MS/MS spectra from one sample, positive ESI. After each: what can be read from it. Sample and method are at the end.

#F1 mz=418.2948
57.0705 18 C4H9+
71.0863 14 C5H11+
74.0970 100 C4H12N+
75.1002 4
85.1014 8 C6H13+
90.9769 5
149.0233 14 C8H5O3+
218.7624 9
303.3241 2
361.2331 3
Ion formula C25H40NO4+; adduct and structure open. Confidence 0.98. Eluted at 502 s.

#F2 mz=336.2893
57.0704 11 C4H9+
58.0657 5
59.0497 4 C3H7O+
68.0374 3
69.0702 5 C5H9+
74.0970 100
75.1004 6
76.0762 6
81.0704 6 C6H9+
83.0851 4
87.0445 4 C4H7O2+
95.0852 5 C7H11+
101.0595 4 C5H9O2+
105.0708 3
109.1004 4
123.1170 4
269.1680 4
Ion formula C21H38NO2+; adduct and structure open. Confidence 1.00. Eluted at 500 s.

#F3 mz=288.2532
57.0705 10 C4H9+
69.0706 2
70.0657 18 C4H8N+
71.0861 4 C5H11+
74.0972 4
81.0704 3 C6H9+
88.0762 72 C4H10NO+
89.0795 5
90.9771 17
95.0860 5 C7H11+
106.0866 100 C4H12NO2+
107.0903 3
109.1012 3 C8H13+
149.0972 3
168.8648 2
218.0021 5
218.0278 7
227.2006 23 C14H27O2+ loss of C2H7NO
228.2042 3
270.2419 3
271.2055 2
288.2554 4 C16H34NO3+ (precursor)
Lauryl diethanolamide, C16H33NO3, [M+H]+, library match (level 2). SMILES CCCCCCCCCCCC(=O)N(CCO)CCO The spectrum does not place double bonds or branches. Class: Fatty Acyls. Eluted at 463 s.

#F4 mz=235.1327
57.0704 20 C4H9+
69.0706 12 C5H9+
81.0703 11 C6H9+
83.0859 10 C6H11+
93.0705 7 C7H9+
95.0857 10 C7H11+
107.0855 10 C8H11+
109.1013 9 C8H13+
119.0853 7 C9H11+
121.1013 16 C9H13+
133.1008 6 C10H13+
135.1162 9 C10H15+
149.1322 6 C11H17+ loss of C3H2O3
151.0749 9 C9H11O2+ loss of C5H8O
161.0592 8 C10H9O2+ loss of C4H10O
162.0672 6 C10H10O2+•
175.1105 8
177.0912 7 C11H13O2+ loss of C3H6O
179.0700 7 C10H11O3+ loss of C4H8
179.1068 12 C11H15O2+ loss of C3H4O
180.0785 6 C10H12O3+•
183.9122 7
189.1271 7 C13H17O+ loss of CH2O2
193.0848 6
213.0123 9
213.9231 7
224.2186 6
235.1329 100 C14H19O3+ (precursor)
Ion formula C14H19O3+; adduct and structure open. Confidence 0.98. Eluted at 448 s.

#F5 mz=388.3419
55.0549 5 C4H7+
57.0707 27 C4H9+
67.0548 12 C5H7+
68.0580 5
69.0705 10 C5H9+
71.0857 8 C5H11+
74.0970 100
75.1003 8
79.0546 6 C6H7+
80.9482 7
81.0703 21 C6H9+
83.0857 9 C6H11+
95.0857 21 C7H11+
97.1012 9 C7H13+
107.0856 6 C8H11+
109.1012 17 C8H13+
111.1174 10 C8H15+
121.1019 6 C9H13+
123.1167 7 C9H15+
133.0855 7
149.0230 16
224.2329 8
318.1600 5
345.2866 12
Ion formula C22H46NO4+; adduct and structure open. Confidence 1.00. Eluted at 489 s.

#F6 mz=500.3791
57.0706 33 C4H9+
70.0657 7
71.0861 33 C5H11+
73.0652 6 C4H9O+
74.0969 31
86.0967 8
89.0602 100 C4H9O2+
105.0730 6
133.0861 34 C6H13O3+
177.1130 7 C8H17O4+
201.1831 7
218.1503 21
218.1773 16
300.0613 6
303.3155 8
Ion formula C24H54NO9+; adduct and structure open. Class: Organooxygen compounds. Confidence 0.99. Eluted at 450 s.

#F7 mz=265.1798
55.0550 7 C4H7+
57.0706 100 C4H9+
67.0549 7 C5H7+
69.0704 13 C5H9+
71.0862 7 C5H11+
74.0970 33
79.0546 5 C6H7+
81.0701 12 C6H9+
83.0859 7 C6H11+
93.0702 5 C7H9+
95.0858 16 C7H11+
97.0653 5 C6H9O+
107.0859 7 C8H11+
109.1013 7 C8H13+
121.1012 9 C9H13+
123.0806 6 C8H11O+
135.0814 5 C9H11O+
135.1173 5 C10H15+
147.1177 4
151.1126 5 C10H15O+
163.1122 5 C11H15O+
191.1062 7 C12H15O2+ loss of C4H10O
203.1431 5 C14H19O+ loss of C2H6O2
209.1171 8 C12H17O3+ loss of C4H8
219.1753 8 C15H23O+ loss of CH2O2
224.2344 8
265.1795 46 C16H25O3+ (precursor)
Ion formula C16H25O3+; adduct and structure open. Confidence 0.97. Eluted at 472 s.
Candidates for C16H24O3 [M+H]+, with the chance of each: 0.15 2-(3,5-ditert-butyl-4-hydroxyphenyl)acetic acid, CC(C)(C)c1cc(CC(=O)O)cc(C(C)(C)C)c1O | 0.85 not listed

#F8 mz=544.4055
51.9749 5
57.0705 29 C4H9+
69.0704 6 C5H9+
70.0658 5
71.0860 47 C5H11+
73.0651 9 C4H9O+
74.0970 27
80.9481 5
87.0447 6 C4H7O2+
89.0601 100 C4H9O2+
90.0631 8
90.9769 5
133.0861 38 C6H13O3+
164.1077 9 C10H14NO+
177.1113 6
212.2453 6
224.2285 10
306.2258 6
388.7512 6
Ion formula C26H58NO10+; adduct and structure open. Class: Organooxygen compounds. Confidence 1.00. Eluted at 450 s.

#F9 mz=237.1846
55.0550 19 C4H7+
57.0705 25 C4H9+
67.0549 16 C5H7+
69.0705 13 C5H9+
71.0498 7 C4H7O+
71.0859 9 C5H11+
81.0704 21 C6H9+
83.0860 21 C6H11+
85.0288 100 C4H5O2+
89.0604 28
90.9773 8
93.0704 9 C7H9+
95.0858 28 C7H11+
97.1022 10 C7H13+
109.0650 9 C7H9O+
109.1013 15 C8H13+
111.0809 7 C7H11O+
121.1014 15 C9H13+
123.1169 80 C9H15+
124.1200 9
125.0965 8 C8H13O+
127.1122 9 C8H15O+
133.0860 8
135.1173 10 C10H15+
149.0965 8 C10H13O+ loss of C5H12O
151.1118 19 C10H15O+ loss of C5H10O
219.1736 10
237.1847 54 C15H25O2+ (precursor)
Ion formula C15H25O2+; adduct and structure open. Confidence 1.00. Eluted at 529 s.

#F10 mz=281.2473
55.0550 34 C4H7+
57.0706 52 C4H9+
67.0549 53 C5H7+
69.0705 66 C5H9+
71.0862 35 C5H11+
79.0548 13 C6H7+
81.0704 95 C6H9+
83.0861 61 C6H11+
85.0654 10 C5H9O+
85.1016 17 C6H13+
89.0602 17
93.0702 18 C7H9+
95.0860 100 C7H11+
97.1017 41 C7H13+
107.0857 17 C8H11+
109.1015 52 C8H13+
111.0800 10 C7H11O+
111.1172 11 C8H15+
119.0855 15 C9H11+
121.1014 17 C9H13+
123.1169 22 C9H15+
133.1011 18 C10H13+
135.1168 13 C10H15+
137.1327 12 C10H17+
147.1169 10 C11H15+
151.1116 10 C10H15O+
245.2264 10 C18H29+ loss of 2 H2O
266.9993 11
Ion formula C18H33O2+; adduct and structure open. Class: Fatty Acyls. Confidence 1.00. Eluted at 525 s.

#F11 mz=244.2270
57.0707 17 C4H9+
62.0607 100 C2H8NO+
63.0640 4
71.0862 11 C5H11+
79.0547 2
81.0704 5 C6H9+
83.0860 3
85.1016 6 C6H13+
86.0968 3
95.0858 7 C7H11+
109.1016 4
124.0871 26
158.1309 2
173.0594 2
220.0588 2
224.2261 4
225.0424 3
227.1997 7
244.2279 3 C14H30NO2+ (precursor)
Fragments are those of a N-acylethanolamine. Mass fits NAE 12:0, C14H29NO2, as [M+H]+. Eluted at 478 s.

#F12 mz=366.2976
57.0706 14 C4H9+
59.0497 10 C3H7O+
69.0705 7 C5H9+
70.0653 6 C4H8N+
74.0970 100 C4H12N+
75.1001 6
75.9007 5
80.9184 5
80.9481 7
81.0703 14 C6H9+
95.0857 10 C7H11+
101.0599 14 C5H9O2+
123.1161 9
171.1764 6
202.8399 6
222.2050 13
294.7428 6
306.2791 9 C20H36NO+ loss of H5NaO2
366.2985 83 C20H41NNaO3+ (precursor)
Ion formula C20H41NNaO3+; adduct and structure open. Another ion of the same compound would help confirm this. Confidence 0.97. Eluted at 520 s.

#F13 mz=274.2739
54.0198 2
55.0550 2 C4H7+
57.0706 8 C4H9+
57.9341 2
67.0547 3 C5H7+
70.0658 6
71.0861 6 C5H11+
73.0291 6 C3H5O2+
74.0970 3
88.0761 16
95.0488 3
95.0862 3 C7H11+
102.0915 5
106.0864 9
109.1016 6 C8H13+
119.0853 3
123.1171 4 C9H15+
133.1009 4
135.0811 3
145.1015 2
225.7791 2
235.1701 3
256.2629 8
274.2739 100 C16H36NO2+ (precursor)
Ion formula C16H36NO2+; adduct and structure open. Class: Fatty Acyls. Confidence 1.00. Eluted at 474 s.

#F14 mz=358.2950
57.0705 12 C4H9+
73.0471 5
74.0970 100
75.1001 6
108.0550 6
146.1173 23
224.2258 12
250.7632 6
270.2784 32
271.2834 7
Ion formula C20H40NO4+; adduct and structure open. Another ion of the same compound would help confirm this. Confidence 0.90. Eluted at 491 s.

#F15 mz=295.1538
55.0550 3
57.0706 23 C4H9+
58.0657 2
67.0548 4
69.0704 5 C5H9+
71.0859 3
73.0473 3
74.0971 8
79.0549 2
80.9484 4
81.0704 6 C6H9+
90.9772 9
93.0703 5 C7H9+
95.0860 5 C7H11+
97.1015 2
109.1016 4 C8H13+
137.0965 3
165.0182 100 C8H5O4+
166.0217 8
224.2219 4
283.0318 9
284.0313 3
Likely formula C16H22O5 ([M+H]+, ion C16H23O5+). Class: Benzene and substituted derivatives. Confidence 0.90. Eluted at 517 s.

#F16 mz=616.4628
57.0705 26 C4H9+
71.0862 27 C5H11+
73.0655 8 C4H9O+
74.0969 3
85.1017 25 C6H13+
87.0443 8 C4H7O2+
89.0602 100 C4H9O2+
90.0634 4
99.1169 3 C7H15+
117.0912 4 C6H13O2+
133.0860 33 C6H13O3+
134.0891 3
141.1631 2
177.1124 9 C8H17O4+
216.9922 4
217.0187 6
303.3332 3
Level 3: related to the [M+NH4]+ ion of Polidocanol, CCCCCCCCCCCCOCCOCCOCCOCCOCCOCCOCCOCCOCCO, with +O (+15.9949 Da). 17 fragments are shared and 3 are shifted. Likely C30H62O11, observed as [M+NH4]+. Suggests an extra oxygen (hydroxylated or oxidized form). The scaffold is a hypothesis. Eluted at 532 s.

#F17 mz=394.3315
57.0704 11 C4H9+
74.0970 100 C4H12N+
75.0999 5
80.9481 4
81.0697 4
101.0596 5 C5H9O2+
149.1463 3
197.2010 33
224.2233 4
322.3563 3
377.3528 15
379.3114 9
Ion formula C24H44NO3+; adduct and structure open. Confidence 0.99. Eluted at 507 s.

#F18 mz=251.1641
55.0548 8 C4H7+
57.0705 100 C4H9+
59.0498 30 C3H7O+
67.0544 11 C5H7+
69.0702 9 C5H9+
71.0495 9 C4H7O+
79.0543 6 C6H7+
81.0700 18 C6H9+
85.0653 5 C5H9O+
85.1019 5 C6H13+
93.0703 6 C7H9+
95.0860 19 C7H11+
98.9842 15
104.1070 9
107.0856 10 C8H11+
109.1012 13 C8H13+
119.0852 7 C9H11+
121.1008 10 C9H13+
133.1010 4 C10H13+
139.0388 11 C7H7O3+
141.0549 6 C7H9O3+
194.1275 5
195.1001 61
196.1045 7
221.1135 8
221.1390 9
233.1533 6 C15H21O2+ loss of H2O
251.1644 45 C15H23O3+ (precursor)
Likely formula C15H22O3 ([M+H]+, ion C15H23O3+). Confidence 0.94. Eluted at 479 s.
Candidates for C15H22O3 [M+H]+, with the chance of each: 0.15 3,5-Di-Tert-Butyl-4-Hydroxybenzoic Acid, CC(C)(C)c1cc(C(=O)O)cc(C(C)(C)C)c1O | 0.85 not listed

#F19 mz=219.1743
55.0549 5 C4H7+
57.0706 9 C4H9+
69.0706 6 C5H9+
73.0472 11
81.0703 8 C6H9+
82.9455 7
89.0603 7
90.9772 23
95.0857 10 C7H11+
105.0700 6 C8H9+
107.0858 10 C8H11+
109.1012 12 C8H13+
119.0858 8 C9H11+
121.1011 13 C9H13+ loss of C6H10O
128.9634 15
133.1010 9 C10H13+ loss of C5H10O
147.1165 7 C11H15+ loss of C4H8O
159.1171 5 C12H15+ loss of C3H8O
161.0956 7 C11H13O+ loss of C4H10
161.1322 6 C12H17+ loss of C3H6O
163.0749 6
174.9854 8
175.1477 8 C13H19+ loss of C2H4O
194.0111 14
198.0003 5
203.1430 32 C14H19O+ loss of CH4
205.1584 9 C14H21O+ loss of CH2
219.1744 100 C15H23O+ (precursor)
Ion formula C15H23O+; adduct and structure open. Confidence 1.00. Eluted at 469 s.

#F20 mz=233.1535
57.0707 8 C4H9+
67.0548 8 C5H7+
69.0705 6 C5H9+
73.0290 14 C3H5O2+
81.0706 9 C6H9+
83.0859 4 C6H11+
91.0545 4
93.0702 5 C7H9+
95.0860 11 C7H11+
105.0700 3
107.0859 6 C8H11+
109.1017 7 C8H13+
119.0860 8 C9H11+
121.1015 7 C9H13+
123.1169 4
133.1010 6 C10H13+
135.0804 3
135.1169 7 C10H15+ loss of C5H6O2
147.1166 6 C11H15+ loss of C4H6O2
151.0753 100 C9H11O2+ loss of C6H10
152.0783 10
161.1326 4 C12H17+ loss of C3H4O2
175.1479 4
179.0700 3
179.1069 4 C11H15O2+ loss of C4H6
188.0915 3
217.1942 9
233.1536 4 C15H21O2+ (precursor)
Ion formula C15H21O2+; adduct and structure open. Confidence 1.00. Eluted at 451 s.

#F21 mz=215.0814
57.0341 6 C3H5O+
67.0547 9 C5H7+
74.0969 12
80.0134 6 C4H2NO+
80.9483 29
81.0705 4
90.9771 8
92.0499 4 C6H6N+
93.0578 100 C6H7N+•
94.0659 25 C6H8N+
95.0132 15 C5H3O2+
95.0494 11 C6H7O+
95.0856 6
111.0437 8 C6H7O2+
121.1014 5
122.0240 54 C6H4NO2+ loss of C6H7N
133.1010 5
155.0699 14
161.0962 10
173.0806 9
189.0910 7
194.9430 8
197.0717 15 C12H9N2O+ loss of H2O
198.0548 14 C12H8NO2+ loss of NH3
198.0783 31
199.0614 6
199.0817 6
215.0818 63 C12H11N2O2+ (precursor)
Likely formula C12H10N2O2 ([M+H]+, ion C12H11N2O2+). Confidence 0.99. Eluted at 452 s.

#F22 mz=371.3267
57.0706 8 C4H9+
67.0549 3
69.0706 3
71.0862 4
73.0475 10
74.0970 18 C4H12N+
81.0704 4
85.1018 3
91.0580 11
95.0859 6 C7H11+
109.1016 3
218.1675 6
268.2635 100 C17H34NO+
269.2673 21
285.0099 8
Ion formula C21H43N2O3+; adduct and structure open. Confidence 1.00. Eluted at 469 s.

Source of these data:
Source given for the study: environmental samples
MS platform: Q Exactive HF
Preparation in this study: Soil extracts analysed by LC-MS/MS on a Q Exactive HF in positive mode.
Method: positive mode LC-MS/MS, Q Exactive HF
Setting: forest
Material: forest soil
Title: Tuebingen Forest Soil Meta-Metabolome
